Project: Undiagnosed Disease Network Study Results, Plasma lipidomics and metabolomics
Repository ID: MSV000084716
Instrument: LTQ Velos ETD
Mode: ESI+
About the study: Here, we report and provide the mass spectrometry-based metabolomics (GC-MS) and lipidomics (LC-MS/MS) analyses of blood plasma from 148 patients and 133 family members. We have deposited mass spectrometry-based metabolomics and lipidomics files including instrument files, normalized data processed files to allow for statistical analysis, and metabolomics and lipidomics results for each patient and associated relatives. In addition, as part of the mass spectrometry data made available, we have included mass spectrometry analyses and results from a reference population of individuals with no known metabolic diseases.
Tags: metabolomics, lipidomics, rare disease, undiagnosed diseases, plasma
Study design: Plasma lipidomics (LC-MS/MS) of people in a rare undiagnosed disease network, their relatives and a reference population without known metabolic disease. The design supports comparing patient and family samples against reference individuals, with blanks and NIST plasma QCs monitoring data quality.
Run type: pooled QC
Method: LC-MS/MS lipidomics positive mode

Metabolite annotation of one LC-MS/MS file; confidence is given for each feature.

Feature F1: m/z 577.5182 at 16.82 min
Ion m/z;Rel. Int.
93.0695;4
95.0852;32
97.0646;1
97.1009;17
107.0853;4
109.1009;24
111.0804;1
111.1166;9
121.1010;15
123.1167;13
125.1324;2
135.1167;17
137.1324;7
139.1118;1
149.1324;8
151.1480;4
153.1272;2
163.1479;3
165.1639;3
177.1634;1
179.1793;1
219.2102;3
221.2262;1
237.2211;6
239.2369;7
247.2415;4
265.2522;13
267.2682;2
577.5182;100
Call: Ion formula C37H69O4+; adduct and structure open. Confidence 1.00.
Peak formulas, by exact mass: 577.5182 = precursor; 267.2682 = C18H35O+; 265.2522 = C18H33O+; 247.2415 = C18H31+; 239.2369 = C16H31O+; 237.2211 = C16H29O+; 221.2262 = C16H29+; 219.2102 = C16H27+; 165.1639 = C12H21+; 163.1479 = C12H19+; 153.1272 = C10H17O+; 151.1480 = C11H19+; 149.1324 = C11H17+; 137.1324 = C10H17+; 135.1167 = C10H15+; 125.1324 = C9H17+; 123.1167 = C9H15+; 121.1010 = C9H13+; 111.1166 = C8H15+; 111.0804 = C7H11O+; 109.1009 = C8H13+; 107.0853 = C8H11+; 97.1009 = C7H13+; 97.0646 = C6H9O+; 95.0852 = C7H11+; 93.0695 = C7H9+

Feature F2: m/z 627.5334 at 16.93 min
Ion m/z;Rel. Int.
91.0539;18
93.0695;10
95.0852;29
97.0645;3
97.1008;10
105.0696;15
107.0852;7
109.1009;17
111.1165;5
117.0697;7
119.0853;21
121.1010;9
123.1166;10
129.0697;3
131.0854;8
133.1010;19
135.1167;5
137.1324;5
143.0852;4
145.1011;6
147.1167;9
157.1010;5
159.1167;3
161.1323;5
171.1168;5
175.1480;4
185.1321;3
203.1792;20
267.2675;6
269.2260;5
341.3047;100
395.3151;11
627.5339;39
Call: Ion formula C41H71O4+; adduct and structure open. Likely class: Glycerolipids. Confidence 0.96.
Peak formulas, by exact mass: 627.5339 = precursor; 395.3151 = C24H43O4+; 341.3047 = C21H41O3+; 269.2260 = C20H29+; 267.2675 = C18H35O+; 203.1792 = C15H23+; 175.1480 = C13H19+; 171.1168 = C13H15+; 161.1323 = C12H17+; 157.1010 = C12H13+; 147.1167 = C11H15+; 145.1011 = C11H13+; 137.1324 = C10H17+; 135.1167 = C10H15+; 133.1010 = C10H13+; 131.0854 = C10H11+; 123.1166 = C9H15+; 121.1010 = C9H13+; 119.0853 = C9H11+; 117.0697 = C9H9+; 111.1165 = C8H15+; 109.1009 = C8H13+; 107.0852 = C8H11+; 105.0696 = C8H9+; 97.1008 = C7H13+; 95.0852 = C7H11+; 93.0695 = C7H9+; 91.0539 = C7H7+

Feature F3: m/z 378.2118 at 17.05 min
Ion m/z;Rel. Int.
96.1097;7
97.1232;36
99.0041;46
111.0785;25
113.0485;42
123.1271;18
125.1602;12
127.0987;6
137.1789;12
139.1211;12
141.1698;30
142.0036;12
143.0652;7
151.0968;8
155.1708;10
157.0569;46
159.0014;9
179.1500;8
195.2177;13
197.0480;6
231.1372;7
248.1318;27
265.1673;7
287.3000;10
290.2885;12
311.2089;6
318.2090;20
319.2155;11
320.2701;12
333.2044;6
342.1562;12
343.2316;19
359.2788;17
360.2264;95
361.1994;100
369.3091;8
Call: Not annotated.

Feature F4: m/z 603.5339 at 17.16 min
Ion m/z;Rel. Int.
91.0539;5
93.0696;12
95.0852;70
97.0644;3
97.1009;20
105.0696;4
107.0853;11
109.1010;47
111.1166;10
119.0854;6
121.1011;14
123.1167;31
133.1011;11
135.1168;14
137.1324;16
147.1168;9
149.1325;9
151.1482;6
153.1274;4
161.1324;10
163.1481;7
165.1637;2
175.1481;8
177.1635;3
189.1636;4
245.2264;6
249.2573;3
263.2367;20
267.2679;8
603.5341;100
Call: Likely formula C39H72O5 ([M+H-H2O]+, ion C39H71O4+). Confidence 0.92.
Peak formulas, by exact mass: 603.5341 = precursor; 267.2679 = C18H35O+; 263.2367 = C18H31O+; 249.2573 = C18H33+; 245.2264 = C18H29+; 189.1636 = C14H21+; 175.1481 = C13H19+; 163.1481 = C12H19+; 161.1324 = C12H17+; 153.1274 = C10H17O+; 151.1482 = C11H19+; 149.1325 = C11H17+; 147.1168 = C11H15+; 137.1324 = C10H17+; 135.1168 = C10H15+; 133.1011 = C10H13+; 123.1167 = C9H15+; 121.1011 = C9H13+; 119.0854 = C9H11+; 111.1166 = C8H15+; 109.1010 = C8H13+; 107.0853 = C8H11+; 105.0696 = C8H9+; 97.1009 = C7H13+; 95.0852 = C7H11+; 93.0696 = C7H9+; 91.0539 = C7H7+

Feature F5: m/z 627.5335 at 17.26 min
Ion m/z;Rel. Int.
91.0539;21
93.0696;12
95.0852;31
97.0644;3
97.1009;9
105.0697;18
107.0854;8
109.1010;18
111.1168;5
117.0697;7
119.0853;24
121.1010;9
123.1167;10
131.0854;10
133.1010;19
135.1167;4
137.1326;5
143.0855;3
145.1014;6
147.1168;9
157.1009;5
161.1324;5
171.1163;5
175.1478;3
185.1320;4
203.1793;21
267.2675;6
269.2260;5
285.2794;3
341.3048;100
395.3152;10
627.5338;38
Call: Ion formula C41H71O4+; adduct and structure open. Confidence 0.96.
Peak formulas, by exact mass: 627.5338 = precursor; 395.3152 = C24H43O4+; 341.3048 = C21H41O3+; 269.2260 = C20H29+; 267.2675 = C18H35O+; 203.1793 = C15H23+; 171.1163 = C13H15+; 161.1324 = C12H17+; 157.1009 = C12H13+; 147.1168 = C11H15+; 145.1014 = C11H13+; 137.1326 = C10H17+; 135.1167 = C10H15+; 133.1010 = C10H13+; 131.0854 = C10H11+; 123.1167 = C9H15+; 121.1010 = C9H13+; 119.0853 = C9H11+; 117.0697 = C9H9+; 111.1168 = C8H15+; 109.1010 = C8H13+; 107.0854 = C8H11+; 105.0697 = C8H9+; 97.1009 = C7H13+; 95.0852 = C7H11+; 93.0696 = C7H9+; 91.0539 = C7H7+

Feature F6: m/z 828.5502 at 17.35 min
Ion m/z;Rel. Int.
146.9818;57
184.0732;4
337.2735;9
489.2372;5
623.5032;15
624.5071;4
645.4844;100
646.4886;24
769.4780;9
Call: Likely formula C46H80NO8P ([M+Na]+, ion C46H80NNaO8P+). Confidence 0.98.
Peak formulas, by exact mass: 769.4780 = C43H71NaO8P+ (C3H9N lost); 623.5032 = C41H67O4+; 489.2372 = C25H39NaO6P+; 337.2735 = C21H37O3+; 146.9818 = C2H5NaO4P+

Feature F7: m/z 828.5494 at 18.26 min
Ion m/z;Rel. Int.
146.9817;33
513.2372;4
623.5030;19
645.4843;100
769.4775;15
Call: Likely formula C46H80NO8P ([M+Na]+, ion C46H80NNaO8P+). Likely class: Glycerophospholipids. Confidence 0.98.
Peak formulas, by exact mass: 769.4775 = C43H71NaO8P+ (C3H9N lost); 623.5030 = C41H67O4+; 513.2372 = C27H39NaO6P+; 146.9817 = C2H5NaO4P+

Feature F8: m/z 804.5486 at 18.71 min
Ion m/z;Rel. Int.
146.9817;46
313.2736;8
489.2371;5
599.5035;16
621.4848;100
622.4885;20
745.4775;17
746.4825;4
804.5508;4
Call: Likely formula C44H80NO8P ([M+Na]+, ion C44H80NNaO8P+). Confidence 0.95.
Peak formulas, by exact mass: 804.5508 = precursor; 745.4775 = C41H71NaO8P+ (C3H9N lost); 599.5035 = C39H67O4+; 489.2371 = C25H39NaO6P+; 313.2736 = C19H37O3+; 146.9817 = C2H5NaO4P+

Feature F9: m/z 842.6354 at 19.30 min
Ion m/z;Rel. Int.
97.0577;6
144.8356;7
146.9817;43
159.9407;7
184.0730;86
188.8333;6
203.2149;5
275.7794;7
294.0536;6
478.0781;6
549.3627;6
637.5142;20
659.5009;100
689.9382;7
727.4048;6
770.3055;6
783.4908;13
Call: Not annotated.

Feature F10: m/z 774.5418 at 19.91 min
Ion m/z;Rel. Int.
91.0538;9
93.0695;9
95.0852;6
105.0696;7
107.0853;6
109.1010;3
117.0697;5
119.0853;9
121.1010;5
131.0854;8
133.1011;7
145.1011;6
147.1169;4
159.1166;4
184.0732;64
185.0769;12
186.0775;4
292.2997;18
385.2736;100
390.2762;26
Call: Ion formula C45H77NO7P+; adduct and structure open. Confidence 1.00.
Peak formulas, by exact mass: 390.2762 = C20H41NO4P+; 385.2736 = C25H37O3+; 292.2997 = C20H38N+; 184.0732 = C5H15NO4P+; 159.1166 = C12H15+; 145.1011 = C11H13+; 133.1011 = C10H13+; 131.0854 = C10H11+; 121.1010 = C9H13+; 119.0853 = C9H11+; 117.0697 = C9H9+; 107.0853 = C8H11+; 105.0696 = C8H9+; 95.0852 = C7H11+; 93.0695 = C7H9+; 91.0538 = C7H7+

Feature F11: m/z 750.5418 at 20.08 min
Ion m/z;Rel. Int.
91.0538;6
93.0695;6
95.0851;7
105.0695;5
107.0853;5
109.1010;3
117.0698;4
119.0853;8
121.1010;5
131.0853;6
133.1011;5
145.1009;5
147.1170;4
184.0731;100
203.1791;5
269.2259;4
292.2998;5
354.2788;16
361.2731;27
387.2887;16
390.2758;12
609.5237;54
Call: Ion formula C43H77NO7P+; adduct and structure open. Likely class: Glycerophospholipids. Confidence 0.99.
Peak formulas, by exact mass: 609.5237 = C41H69O3+ (C2H8NO4P lost); 390.2758 = C20H41NO4P+; 387.2887 = C25H39O3+; 361.2731 = C23H37O3+; 354.2788 = C24H36NO+; 292.2998 = C20H38N+; 203.1791 = C15H23+; 184.0731 = C5H15NO4P+; 145.1009 = C11H13+; 133.1011 = C10H13+; 131.0853 = C10H11+; 121.1010 = C9H13+; 119.0853 = C9H11+; 107.0853 = C8H11+; 105.0695 = C8H9+; 95.0851 = C7H11+; 93.0695 = C7H9+; 91.0538 = C7H7+

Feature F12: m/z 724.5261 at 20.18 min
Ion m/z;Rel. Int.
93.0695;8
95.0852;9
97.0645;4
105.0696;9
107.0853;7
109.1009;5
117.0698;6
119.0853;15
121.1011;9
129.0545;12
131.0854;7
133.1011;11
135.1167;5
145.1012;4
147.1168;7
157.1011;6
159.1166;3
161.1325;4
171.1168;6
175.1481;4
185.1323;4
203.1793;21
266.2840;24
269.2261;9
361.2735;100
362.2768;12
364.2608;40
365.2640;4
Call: Ion formula C41H75NO7P+; adduct and structure open. Confidence 1.00.
Peak formulas, by exact mass: 364.2608 = C18H39NO4P+; 361.2735 = C23H37O3+; 269.2261 = C20H29+; 266.2840 = C18H36N+; 203.1793 = C15H23+; 175.1481 = C13H19+; 171.1168 = C13H15+; 161.1325 = C12H17+; 157.1011 = C12H13+; 147.1168 = C11H15+; 145.1012 = C11H13+; 135.1167 = C10H15+; 133.1011 = C10H13+; 131.0854 = C10H11+; 129.0545 = C6H9O3+; 121.1011 = C9H13+; 119.0853 = C9H11+; 117.0698 = C9H9+; 109.1009 = C8H13+; 107.0853 = C8H11+; 105.0696 = C8H9+; 95.0852 = C7H11+; 93.0695 = C7H9+

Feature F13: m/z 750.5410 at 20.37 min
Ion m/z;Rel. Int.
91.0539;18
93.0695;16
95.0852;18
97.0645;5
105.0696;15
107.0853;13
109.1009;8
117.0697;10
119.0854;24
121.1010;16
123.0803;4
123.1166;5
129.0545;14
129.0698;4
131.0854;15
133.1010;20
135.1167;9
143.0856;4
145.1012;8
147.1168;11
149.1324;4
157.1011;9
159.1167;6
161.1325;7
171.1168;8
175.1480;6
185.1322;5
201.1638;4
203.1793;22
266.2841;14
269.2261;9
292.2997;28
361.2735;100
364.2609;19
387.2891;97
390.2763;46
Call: Ion formula C43H77NO7P+; adduct and structure open. Likely class: Glycerophospholipids. Confidence 1.00.
Peak formulas, by exact mass: 390.2763 = C20H41NO4P+; 387.2891 = C25H39O3+; 364.2609 = C18H39NO4P+; 361.2735 = C23H37O3+; 292.2997 = C20H38N+; 269.2261 = C20H29+; 266.2841 = C18H36N+; 203.1793 = C15H23+; 201.1638 = C15H21+; 185.1322 = C14H17+; 175.1480 = C13H19+; 171.1168 = C13H15+; 161.1325 = C12H17+; 159.1167 = C12H15+; 157.1011 = C12H13+; 149.1324 = C11H17+; 147.1168 = C11H15+; 145.1012 = C11H13+; 135.1167 = C10H15+; 133.1010 = C10H13+; 131.0854 = C10H11+; 129.0698 = C10H9+; 129.0545 = C6H9O3+; 123.1166 = C9H15+; 121.1010 = C9H13+; 119.0854 = C9H11+; 117.0697 = C9H9+; 109.1009 = C8H13+; 107.0853 = C8H11+; 105.0696 = C8H9+; 97.0645 = C6H9O+; 95.0852 = C7H11+; 93.0695 = C7H9+; 91.0539 = C7H7+

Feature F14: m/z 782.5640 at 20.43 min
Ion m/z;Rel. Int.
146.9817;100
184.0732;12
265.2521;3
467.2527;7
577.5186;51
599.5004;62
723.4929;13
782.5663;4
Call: [M+Na]+ of PC 34:1, C42H82NO8P. Confidence 0.97.
Peak formulas, by exact mass: 782.5663 = precursor; 723.4929 = C39H73NaO8P+ (C3H9N lost); 577.5186 = C37H69O4+; 467.2527 = C23H41NaO6P+; 146.9817 = C2H5NaO4P+

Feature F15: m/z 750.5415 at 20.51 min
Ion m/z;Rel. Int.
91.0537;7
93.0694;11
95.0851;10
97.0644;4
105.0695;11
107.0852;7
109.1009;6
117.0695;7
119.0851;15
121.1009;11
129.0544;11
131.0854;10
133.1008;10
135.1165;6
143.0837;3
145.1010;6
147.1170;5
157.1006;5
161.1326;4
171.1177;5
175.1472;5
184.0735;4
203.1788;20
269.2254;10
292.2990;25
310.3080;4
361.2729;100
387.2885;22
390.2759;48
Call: Ion formula C43H77NO7P+; adduct and structure open. Confidence 1.00.
Peak formulas, by exact mass: 390.2759 = C20H41NO4P+; 387.2885 = C25H39O3+; 361.2729 = C23H37O3+; 292.2990 = C20H38N+; 269.2254 = C20H29+; 203.1788 = C15H23+; 175.1472 = C13H19+; 161.1326 = C12H17+; 157.1006 = C12H13+; 147.1170 = C11H15+; 145.1010 = C11H13+; 135.1165 = C10H15+; 133.1008 = C10H13+; 131.0854 = C10H11+; 129.0544 = C6H9O3+; 121.1009 = C9H13+; 119.0851 = C9H11+; 117.0695 = C9H9+; 109.1009 = C8H13+; 107.0852 = C8H11+; 105.0695 = C8H9+; 97.0644 = C6H9O+; 95.0851 = C7H11+; 93.0694 = C7H9+; 91.0537 = C7H7+

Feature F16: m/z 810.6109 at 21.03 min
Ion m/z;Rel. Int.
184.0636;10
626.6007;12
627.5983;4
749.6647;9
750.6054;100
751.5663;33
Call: No annotation.

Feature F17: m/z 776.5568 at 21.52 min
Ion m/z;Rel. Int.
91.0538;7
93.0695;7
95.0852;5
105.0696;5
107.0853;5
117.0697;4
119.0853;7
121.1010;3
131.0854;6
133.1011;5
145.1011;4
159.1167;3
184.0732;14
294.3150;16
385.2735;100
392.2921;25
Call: Ion formula C45H79NO7P+; adduct and structure open. Likely class: Glycerophospholipids. Confidence 1.00.
Peak formulas, by exact mass: 392.2921 = C20H43NO4P+; 385.2735 = C25H37O3+; 294.3150 = C20H40N+; 184.0732 = C5H15NO4P+; 145.1011 = C11H13+; 133.1011 = C10H13+; 131.0854 = C10H11+; 119.0853 = C9H11+; 117.0697 = C9H9+; 107.0853 = C8H11+; 105.0696 = C8H9+; 95.0852 = C7H11+; 93.0695 = C7H9+; 91.0538 = C7H7+

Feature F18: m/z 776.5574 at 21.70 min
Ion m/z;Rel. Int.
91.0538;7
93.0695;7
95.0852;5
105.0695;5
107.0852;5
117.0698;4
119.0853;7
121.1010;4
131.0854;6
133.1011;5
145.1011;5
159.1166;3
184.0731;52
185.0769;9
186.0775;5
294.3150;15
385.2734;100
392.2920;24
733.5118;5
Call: Ion formula C45H79NO7P+; adduct and structure open. Confidence 1.00.
Peak formulas, by exact mass: 392.2920 = C20H43NO4P+; 385.2734 = C25H37O3+; 294.3150 = C20H40N+; 184.0731 = C5H15NO4P+; 145.1011 = C11H13+; 133.1011 = C10H13+; 131.0854 = C10H11+; 121.1010 = C9H13+; 119.0853 = C9H11+; 107.0852 = C8H11+; 105.0695 = C8H9+; 95.0852 = C7H11+; 93.0695 = C7H9+; 91.0538 = C7H7+
